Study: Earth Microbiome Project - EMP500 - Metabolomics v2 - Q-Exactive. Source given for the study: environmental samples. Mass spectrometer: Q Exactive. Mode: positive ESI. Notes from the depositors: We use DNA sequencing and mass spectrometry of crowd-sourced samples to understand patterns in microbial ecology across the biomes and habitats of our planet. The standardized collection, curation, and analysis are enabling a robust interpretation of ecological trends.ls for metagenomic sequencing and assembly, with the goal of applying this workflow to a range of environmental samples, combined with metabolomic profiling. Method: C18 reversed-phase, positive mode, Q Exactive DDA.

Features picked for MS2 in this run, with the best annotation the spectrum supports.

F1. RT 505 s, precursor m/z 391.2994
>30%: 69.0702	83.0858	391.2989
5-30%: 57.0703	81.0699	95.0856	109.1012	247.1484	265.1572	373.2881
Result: The ion is C28H39O+.
Fragment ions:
- 57.0703: C4H9+
- 69.0702: C5H9+
- 81.0699: C6H9+
- 83.0858: C6H11+
- 95.0856: C7H11+
- 109.1012: C8H13+
- 247.1484: C19H19+
- 373.2881: C28H37+
- 391.2989: precursor

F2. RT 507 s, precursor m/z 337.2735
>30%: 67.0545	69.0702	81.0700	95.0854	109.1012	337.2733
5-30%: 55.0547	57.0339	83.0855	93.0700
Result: The ion is C21H37O3+.
Fragment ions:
- 55.0547: C4H7+
- 57.0339: C3H5O+
- 67.0545: C5H7+
- 69.0702: C5H9+
- 81.0700: C6H9+
- 83.0855: C6H11+
- 93.0700: C7H9+
- 95.0854: C7H11+
- 109.1012: C8H13+
- 337.2733: precursor

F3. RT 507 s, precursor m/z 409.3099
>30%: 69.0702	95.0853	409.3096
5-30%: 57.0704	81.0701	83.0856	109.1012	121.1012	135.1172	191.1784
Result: The ion is C28H41O2+. Likely class: Steroids and steroid derivatives.
Fragment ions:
- 57.0704: C4H9+
- 69.0702: C5H9+
- 81.0701: C6H9+
- 83.0856: C6H11+
- 95.0853: C7H11+
- 109.1012: C8H13+
- 191.1784: C14H23+
- 409.3096: precursor

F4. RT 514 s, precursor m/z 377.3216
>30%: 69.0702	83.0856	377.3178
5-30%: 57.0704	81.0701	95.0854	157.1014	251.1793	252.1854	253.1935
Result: The ion is C28H41+.
Fragment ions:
- 57.0704: C4H9+
- 69.0702: C5H9+
- 81.0701: C6H9+
- 83.0856: C6H11+
- 95.0854: C7H11+
- 157.1014: C12H13+
- 251.1793: C19H23+
- 377.3178: precursor

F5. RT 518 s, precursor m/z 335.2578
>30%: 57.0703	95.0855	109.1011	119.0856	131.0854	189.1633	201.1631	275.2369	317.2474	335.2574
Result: The ion is C21H35O3+.
Fragment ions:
- 57.0703: C4H9+
- 95.0855: C7H11+
- 109.1011: C8H13+
- 119.0856: C9H11+
- 189.1633: C14H21+
- 201.1631: C15H21+
- 275.2369: C19H31O+
- 317.2474: C21H33O2+
- 335.2574: precursor

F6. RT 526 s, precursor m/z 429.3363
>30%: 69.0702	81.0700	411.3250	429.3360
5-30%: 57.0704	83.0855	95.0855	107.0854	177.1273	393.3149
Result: C28H44O3, [M+H]+: Ergosterol peroxide or an isomer (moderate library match). C(C)(C=CC(C)C1CCC2C1(C)CCC1C23C=CC2(CC(O)CCC12C)OO3)C(C)C.
Fragment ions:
- 57.0704: C4H9+
- 69.0702: C5H9+
- 81.0700: C6H9+
- 83.0855: C6H11+
- 95.0855: C7H11+
- 107.0854: C8H11+
- 393.3149: C28H41O+
- 411.3250: C28H43O2+
- 429.3360: precursor
